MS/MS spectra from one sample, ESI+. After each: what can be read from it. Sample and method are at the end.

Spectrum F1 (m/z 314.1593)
70.0653 1 | 84.0444 2 |
85.0285 2 | 97.0284 2 |
121.0647 100 "C8H9O+" | 127.0388 1 |
136.0618 2 | 152.1069 15 "C9H14NO+" |
199.1070 1 | 213.0839 2 |
270.1059 5 | 314.1601 24 "precursor"
What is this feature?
Likely formula C15H23NO6 ([M+H]+, ion C15H24NO6+). Estimated probability 0.98. Observed at 0.4 min.
Chance of each structure for C15H23NO6 [M+H]+: CNCCc1ccc(OC2OC(CO)C(O)C(O)C2O)cc1 (in silico): 0.23; none of these: 0.77

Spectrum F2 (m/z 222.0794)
55.0756 2 | 56.0499 3 |
58.0656 5 "C3H8N+" | 82.0231 3 |
88.0393 16 "C3H6NO2+" | 98.0600 25 "C5H8NO+" |
116.0707 4 | 119.0493 4 |
122.0543 10 | 140.9135 2 |
158.0811 100 "C7H12NO3+" | 178.1230 5 |
180.0682 6 "C6H14NO3S+"
Which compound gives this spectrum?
Likely formula C8H15NO4S ([M+H]+, ion C8H16NO4S+). Likely class: Carboxylic acids and derivatives. Estimated probability 0.97. Observed at 0.5 min.

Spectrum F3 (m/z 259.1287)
70.0653 7 "C4H8N+" | 74.0235 2 |
84.0444 20 "C4H6NO+" | 84.0808 38 "C5H10N+" |
130.0497 7 "C5H8NO3+" | 130.0862 100 "C6H12NO2+" |
162.0762 2 | 242.1022 20 "C11H16NO5+" |
259.1288 11 "precursor"
Best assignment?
Likely formula C11H18N2O5 ([M+H]+, ion C11H19N2O5+). Likely class: Carboxylic acids and derivatives. Estimated probability 0.84. Observed at 0.5 min.
Chance of each structure for C11H18N2O5 [M+H]+: C=C(C)CC(NC(=O)CCC(N)C(=O)O)C(=O)O (in silico): 0.06; CC=C(C)C(NC(=O)CCC(N)C(=O)O)C(=O)O (in silico): 0.05; none of these: 0.89

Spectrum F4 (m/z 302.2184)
54.0650 3 | 60.0561 4 |
70.0653 28 "C4H8N+" | 86.0965 65 "C5H12N+" |
130.0857 17 "C6H12NO2+" | 156.1131 30 "C7H14N3O+" |
171.1117 8 | 172.1080 44 "C7H14N3O2+" |
182.2138 4 | 189.1356 4 |
201.1232 17 "C9H17N2O3+" | 253.1673 5 |
285.1912 6 "C13H25N4O3+" | 302.2188 100 "precursor"
Best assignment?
Likely formula C13H27N5O3 ([M+H]+, ion C13H28N5O3+). Estimated probability 0.97. Observed at 0.6 min.

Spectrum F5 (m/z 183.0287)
67.0183 1 | 68.9973 5 "C3HO2+" |
80.8723 1 | 81.0337 2 "C5H5O+" |
109.0284 3 "C6H5O2+" | 113.9633 4 |
126.0161 1 | 137.0231 29 "C7H5O3+" |
146.1028 1 | 155.9746 3 |
165.0181 39 "C8H5O4+" | 183.0286 100 "precursor"
What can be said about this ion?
Likely formula C8H6O5 ([M+H]+, ion C8H7O5+). Estimated probability 0.89. Observed at 0.6 min.
Chance of each structure for C8H6O5 [M+H]+: 2,4,6-trihydroxy-1-benzofuran-3-one, O=C1c2c(O)cc(O)cc2OC1O: 0.11; O=C1OC(O)c2cc(O)cc(O)c21 (in silico): 0.11; 2-formyl-4,6-dihydroxybenzoic acid, O=Cc1cc(O)cc(O)c1C(=O)O: 0.09; none of these: 0.69

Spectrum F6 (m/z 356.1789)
58.9030 5 | 255.1313 15 "C10H20N2NaO4+" |
268.1257 10 "C10H19N3NaO4+" | 294.1411 10 |
312.1525 67 "C12H23N3NaO5+" | 317.1719 7 |
347.6513 7 | 356.1796 100 "precursor"
Annotation?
Likely formula C14H27N3O6 ([M+Na]+, ion C14H27N3NaO6+). Estimated probability 0.95. Observed at 0.7 min.

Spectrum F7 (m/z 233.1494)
56.9037 2 | 60.0448 37 "C2H6NO+" |
70.0290 5 | 84.9598 9 |
86.0965 93 "C5H12N+" | 87.0552 8 "C3H7N2O+" |
102.9703 2 | 146.1174 100 "C7H16NO2+" |
150.1864 2 | 155.1178 4 "C8H15N2O+" |
173.1284 46 "C8H17N2O2+" | 176.9381 6 |
179.0590 2 | 194.9484 2 |
204.9321 5 | 215.1395 4 "C10H19N2O3+" |
223.7427 2 | 233.1495 12 "precursor"
Best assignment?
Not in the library, but it fragments like Serylleucine (CC(C)CC(NC(=O)C(N)CO)C(=O)O) offset by +14.0157 = +CH2. (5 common, 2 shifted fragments) Likely C10H20N2O4, observed as [M+H]+. Likely change: one more CH2 (methylated form or homolog). The link is tentative. Observed at 1.8 min.

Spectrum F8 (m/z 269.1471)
121.0892 3 | 168.0993 49 "C7H15NNaO2+" |
193.0946 5 "C8H14N2NaO2+" | 225.1208 45 "C9H18N2NaO3+" |
269.1469 100 "precursor"
What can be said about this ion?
Likely formula C11H22N2O4 ([M+Na]+, ion C11H22N2NaO4+). Likely class: Carboxylic acids and derivatives. Estimated probability 0.99. Observed at 2.2 min.
Chance of each structure for C11H22N2O4 [M+Na]+: COC(=O)C(CC(C)C)NC(=O)C(N)C(C)O (in silico): 0.09; CCC(C)C(NC(=O)C(N)C(C)O)C(=O)OC (in silico): 0.03; none of these: 0.88

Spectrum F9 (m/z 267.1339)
60.0448 27 "C2H6NO+" | 109.0086 3 |
120.0806 100 "C8H10N+" | 120.9583 3 |
162.0908 5 "C10H12NO+" | 180.1017 97 "C10H14NO2+" |
207.1133 26 "C11H15N2O2+" | 209.0788 5
What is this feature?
Likely formula C13H18N2O4 ([M+H]+, ion C13H19N2O4+). Likely class: Carboxylic acids and derivatives. Estimated probability 0.98. Observed at 2.3 min.
Chance of each structure for C13H18N2O4 [M+H]+: COC(=O)C(Cc1ccccc1)NC(=O)C(N)CO (in silico): 0.19; COC(=O)C(Cc1ccccc1)NC(=O)C(O)CN: 0.04; none of these: 0.77

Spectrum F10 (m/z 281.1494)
56.0499 5 "C3H6N+" | 58.0655 4 "C3H8N+" |
58.0831 1 | 74.0602 35 "C3H8NO+" |
84.0443 5 "C4H6NO+" | 91.0540 2 "C7H7+" |
101.0708 2 "C4H9N2O+" | 120.0806 73 "C8H10N+" |
163.0753 4 "C10H11O2+" | 180.1016 100 "C10H14NO2+" |
203.1168 3 "C12H15N2O+" | 221.1286 10 "C12H17N2O2+" |
251.9140 1 | 263.1392 2 "C14H19N2O3+"
What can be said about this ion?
Level 3: related to the [M+H]+ ion of H-Thr-Phe-OH, CC(O)C(N)C(=O)NC(Cc1ccccc1)C(=O)O, with +CH2 (+14.0157 Da). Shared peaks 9, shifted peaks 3. So [M+H]+ of C14H20N2O4. Probably one more CH2 (methylated form or homolog); the site is not known. Treat the relationship as a lead only. Observed at 2.5 min.

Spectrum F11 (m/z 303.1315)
58.0488 5 | 132.9829 7 |
144.1015 15 "C7H14NO2+" | 169.8023 7 |
202.0838 31 "C10H13NNaO2+" | 227.0788 25 "C11H12N2NaO2+" |
257.0926 7 | 259.1054 39 "C12H16N2NaO3+" |
279.2959 7 | 284.9353 7 |
285.0876 36 | 303.1310 100 "precursor"
Which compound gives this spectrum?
Likely formula C14H20N2O4 ([M+Na]+, ion C14H20N2NaO4+). Likely class: Carboxylic acids and derivatives. This ion alone may not settle the call. Estimated probability 0.92. Observed at 2.6 min.

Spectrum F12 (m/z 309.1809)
76.0194 2 | 84.9986 2 |
86.0964 16 "C5H12N+" | 87.9906 2 |
91.0540 3 | 119.0493 6 "C8H7O+" |
136.0757 100 "C8H10NO+" | 146.1176 23 "C7H16NO2+" |
213.9913 3 | 232.0041 3 |
249.1585 4 | 284.0435 4 |
285.9777 2
Identity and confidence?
Likely formula C16H24N2O4 ([M+H]+, ion C16H25N2O4+). Likely class: Carboxylic acids and derivatives. Estimated probability 0.99. Observed at 2.9 min.
Chance of each structure for C16H24N2O4 [M+H]+: COC(=O)C(CC(C)C)NC(=O)C(N)Cc1ccc(O)cc1 (in silico): 0.21; none of these: 0.79

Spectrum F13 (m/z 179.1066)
81.0702 1 "C6H9+" | 91.0542 4 "C7H7+" |
93.0699 9 "C7H9+" | 95.0492 2 "C6H7O+" |
105.0699 7 "C8H9+" | 107.0855 23 "C8H11+" |
109.1011 2 "C8H13+" | 119.0856 3 "C9H11+" |
121.0648 4 "C8H9O+" | 123.0441 1 "C7H7O2+" |
123.1165 2 "C9H15+" | 133.1011 39 "C10H13+" |
135.1167 2 "C10H15+" | 137.0596 2 "C8H9O2+" |
137.0958 2 "C9H13O+" | 151.1115 3 "C10H15O+" |
161.0960 23 "C11H13O+" | 179.1066 100 "precursor"
Identity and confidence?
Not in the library, but it fragments like Loliolide (CC1(C)CC(O)CC2(C)OC(=O)C=C12) offset by -18.0106 = -H2O. (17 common, 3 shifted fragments) That gives C11H15O2+. Most simply water lost: an anhydro form, or an in-source dehydration ion of the same compound, position undetermined. The formula is firmer than the structure. Observed at 3.0 min.

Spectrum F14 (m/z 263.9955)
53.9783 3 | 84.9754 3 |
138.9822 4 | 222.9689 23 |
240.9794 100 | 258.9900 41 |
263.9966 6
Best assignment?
No annotation. Observed at 3.1 min.

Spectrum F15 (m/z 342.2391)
57.0088 3 | 70.0654 99 "C4H8N+" |
72.0810 15 "C4H10N+" | 86.0966 5 "C5H12N+" |
146.1175 13 "C7H16NO2+" | 169.1335 100 "C9H17N2O+" |
169.1794 4 | 197.1283 41 "C10H17N2O2+" |
213.9996 3 | 245.1863 9 "C12H25N2O3+" |
313.3543 4 | 342.2408 5 "precursor"
Identity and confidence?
Likely formula C17H31N3O4 ([M+H]+, ion C17H32N3O4+). Estimated probability 0.99. Observed at 3.1 min.
Chance of each structure for C17H31N3O4 [M+H]+: COC(=O)C(CC(C)C)NC(=O)C(NC(=O)C1CCCN1)C(C)C (in silico): 0.13; CCC(C)C(NC(=O)C(NC(=O)C1CCCN1)C(C)C)C(=O)OC (in silico): 0.11; none of these: 0.76

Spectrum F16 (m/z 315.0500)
137.0237 6 "C7H5O3+" | 152.1789 3 |
155.1451 3 | 189.0546 13 |
213.0535 4 "C13H9O3+" | 217.0495 22 "C12H9O4+" |
219.0655 8 | 229.0506 7 |
241.0494 12 "C14H9O4+" | 245.0442 27 "C13H9O5+" |
259.0597 15 "C14H11O5+" | 269.0445 48 "C15H9O5+" |
271.0607 7 "C15H11O5+" | 287.0548 100 "C15H11O6+" |
297.0387 37 "C16H9O6+" | 315.0496 9 "precursor"
Best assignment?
Ion formula C16H11O7+; adduct and structure open. Estimated probability 1.00. Observed at 3.1 min.

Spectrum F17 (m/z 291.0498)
133.0278 1 | 151.0388 15 "C8H7O3+" |
161.0231 10 "C9H5O3+" | 177.0548 2 |
189.0180 100 | 201.0548 1 |
203.0336 15 "C11H7O4+" | 207.0286 68 "C10H7O5+" |
221.0445 1 | 227.0337 5 "C13H7O4+" |
231.0288 6 "C12H7O5+" | 245.0444 20 "C13H9O5+" |
247.0604 4 | 249.0379 5 |
263.0551 3 | 273.0389 3 |
273.0746 2 | 291.0495 36 "precursor"
Best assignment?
Ion formula C14H11O7+; adduct and structure open. Estimated probability 0.99. Observed at 3.2 min.

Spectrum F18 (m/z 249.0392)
68.9975 1 | 92.9462 1 |
121.0650 1 | 125.0597 2 |
131.0494 3 "C9H7O+" | 151.0389 37 "C8H7O3+" |
159.0436 2 "C10H7O2+" | 175.0388 3 "C10H7O3+" |
189.1272 1 | 193.0493 41 "C10H9O4+" |
195.0289 2 | 203.0337 36 "C11H7O4+" |
221.0442 28 "C11H9O5+" | 231.0284 15 "C12H7O5+" |
237.0393 5 | 244.0208 2 |
249.0392 100 "precursor"
What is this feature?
Likely formula C12H8O6 ([M+H]+, ion C12H9O6+). Estimated probability 0.83. Observed at 3.2 min.

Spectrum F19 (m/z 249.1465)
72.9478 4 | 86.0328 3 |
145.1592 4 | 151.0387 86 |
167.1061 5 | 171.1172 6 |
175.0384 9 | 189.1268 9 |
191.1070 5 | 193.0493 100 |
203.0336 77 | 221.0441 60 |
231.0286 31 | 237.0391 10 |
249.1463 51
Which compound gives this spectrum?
Unknown. Observed at 3.2 min.

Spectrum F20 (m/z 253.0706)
71.0261 6 | 114.9614 5 |
161.0589 8 "C10H9O2+" | 189.0547 12 "C11H9O3+" |
217.0497 61 "C12H9O4+" | 235.0603 74 "C12H11O5+" |
235.0861 6 | 237.9654 13 |
253.0705 100 "precursor"
Identity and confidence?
Likely formula C12H12O6 ([M+H]+, ion C12H13O6+). Estimated probability 0.97. Observed at 3.3 min.

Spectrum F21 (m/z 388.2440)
83.0585 6 | 86.0965 100 "C5H12N+" |
102.0550 8 "C4H8NO2+" | 146.1175 20 "C7H16NO2+" |
164.9973 7 | 197.1283 16 "C10H17N2O2+" |
215.1391 43 "C10H19N2O3+" | 243.1329 30 "C11H19N2O4+" |
257.1496 11 "C12H21N2O4+" | 363.7902 6
Best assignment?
Likely formula C18H33N3O6 ([M+H]+, ion C18H34N3O6+). Likely class: Polypeptides. Estimated probability 0.97. Observed at 3.3 min.

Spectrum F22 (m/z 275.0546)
67.0181 5 "C4H3O+" | 69.0336 1 |
97.0284 2 | 125.0232 27 "C6H5O3+" |
143.0338 100 "C6H7O4+" | 151.0388 78 "C8H7O3+" |
195.0287 4 "C9H7O5+" | 234.0827 2 |
247.1066 2 | 267.7486 1 |
275.0551 7 "precursor"
Annotation?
Ion formula C14H11O6+; adduct and structure open. Estimated probability 0.96. Observed at 3.5 min.

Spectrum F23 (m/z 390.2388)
70.0653 100 "C4H8N+" | 86.0964 17 "C5H12N+" |
120.0809 9 "C8H10N+" | 180.1015 24 "C10H14NO2+" |
183.1491 12 "C10H19N2O+" | 211.1431 13 "C11H19N2O2+" |
237.7575 4 | 276.0623 5 |
277.1543 83 "C15H21N2O3+" | 390.2398 11 "precursor"
Identity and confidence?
Likely formula C21H31N3O4 ([M+H]+, ion C21H32N3O4+). Estimated probability 1.00. Observed at 3.5 min.
Chance of each structure for C21H31N3O4 [M+H]+: COC(=O)C(Cc1ccccc1)NC(=O)C1CCCN1C(=O)C(N)CC(C)C (in silico): 0.20; none of these: 0.80

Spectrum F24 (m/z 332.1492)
64.0662 2 | 88.0390 2 |
132.0808 4 | 144.0806 4 "C10H10N+" |
159.0915 12 | 170.0601 4 |
258.0756 9 "C14H12NO4+" | 314.1385 100 "C18H20NO4+" |
315.1680 5 | 320.1006 2 |
332.1493 39 "precursor"
Which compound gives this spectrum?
Likely formula C18H21NO5 ([M+H]+, ion C18H22NO5+). Estimated probability 0.95. Observed at 3.6 min.
Chance of each structure for C18H21NO5 [M+H]+: Tazettine, COC1C=CC23c4cc5c(cc4COC2(O)CN(C)C3C1)OCO5: 0.48; COC1=CC23CCCN2CC(O)c2cc4c(cc2C3C1O)OCO4: 0.06; none of these: 0.46

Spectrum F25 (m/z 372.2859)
58.0264 5 | 59.9004 5 |
86.0965 100 "C5H12N+" | 87.0059 5 |
146.1173 23 "C7H16NO2+" | 199.1802 30 "C11H23N2O+" |
227.1747 12 "C12H23N2O2+"
Annotation?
Likely formula C19H37N3O4 ([M+H]+, ion C19H38N3O4+). Estimated probability 0.99. Observed at 3.8 min.

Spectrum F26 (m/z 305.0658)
67.0182 37 "C4H3O+" | 85.0284 11 "C4H5O2+" |
127.0389 3 | 137.0598 1 |
151.0389 34 "C8H7O3+" | 155.0338 12 "C7H7O4+" |
173.0444 100 "C7H9O5+" | 195.0299 1 |
203.0337 6 "C11H7O4+" | 209.0453 2 |
221.0436 1 | 231.0290 6 "C12H7O5+" |
235.0588 4 | 245.0443 2 |
259.1357 1 | 263.0550 32 "C13H11O6+" |
305.0650 2 "precursor"
What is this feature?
Best ion formula, uncertain: C15H13O7+. Estimated probability 0.59. Observed at 3.9 min.

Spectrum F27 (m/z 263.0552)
64.9778 3 | 91.0537 3 |
103.0544 3 "C8H7+" | 131.0489 6 "C9H7O+" |
147.0441 3 "C9H7O2+" | 151.0386 7 |
159.0437 3 "C10H7O2+" | 175.0391 8 "C10H7O3+" |
202.9381 3 | 203.0335 92 "C11H7O4+" |
204.9322 3 | 221.0442 23 "C11H9O5+" |
226.7455 3 | 231.0284 52 "C12H7O5+" |
235.0602 36 "C12H11O5+" | 245.0815 4 |
249.0400 12 "C12H9O6+" | 263.0547 100 "precursor"
Which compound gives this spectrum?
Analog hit: IsoFerulic acid | COc1ccc(C=CC(=O)O)cc1O | [M+H-H2O]+ | delta +86.0004 | +C3H2O3. 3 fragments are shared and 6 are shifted. That gives C13H11O6+. The formula is firmer than the structure. Co-elutes with F26, which gives this ion as a fragment: possibly formed in the source. Observed at 3.9 min.

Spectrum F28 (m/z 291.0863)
67.0547 2 | 107.0852 2 |
111.0811 2 | 116.0247 2 |
123.0439 100 "C7H7O2+" | 151.0394 3 |
151.0753 3 | 152.9515 1 |
163.0390 2 | 163.1122 2 |
169.0502 2 | 203.0712 2 |
273.0748 20 "C15H13O5+" | 291.0875 13 "precursor"
Which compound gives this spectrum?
Likely formula C15H14O6 ([M+H]+, ion C15H15O6+). Likely class: Linear 1,3-diarylpropanoids. Estimated probability 0.95. Observed at 3.9 min.
Chance of each structure for C15H14O6 [M+H]+: 3-Hydroxyphloretin, O=C(CCc1ccc(O)c(O)c1)c1c(O)cc(O)cc1O: 0.46; Cc1cc(O)c(C(=O)CCc2ccc(O)c(O)c2)c(=O)o1: 0.04; none of these: 0.50

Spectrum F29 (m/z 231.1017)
57.0339 12 "C3H5O+" | 71.0130 7 "C3H3O2+" |
91.0541 5 "C7H7+" | 97.0284 6 "C5H5O2+" |
105.0698 8 "C8H9+" | 119.0854 6 "C9H11+" |
123.0440 6 "C7H7O2+" | 143.0855 7 "C11H11+" |
147.0801 8 "C10H11O+" | 159.0801 11 "C11H11O+" |
161.0959 15 "C11H13O+" | 173.0595 44 "C11H9O2+" |
174.0674 51 "C11H10O2+•" | 175.0753 30 "C11H11O2+" |
202.0623 9 "C12H10O3+•" | 203.1066 10 "C13H15O2+" |
213.0914 8 "C14H13O2+" | 231.1015 100 "precursor"
What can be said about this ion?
Ion formula C14H15O3+; adduct and structure open. Estimated probability 0.98. Observed at 4.0 min.

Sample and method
Source given for the study: environmental samples
Mass spectrometer: Q Exactive
Sample: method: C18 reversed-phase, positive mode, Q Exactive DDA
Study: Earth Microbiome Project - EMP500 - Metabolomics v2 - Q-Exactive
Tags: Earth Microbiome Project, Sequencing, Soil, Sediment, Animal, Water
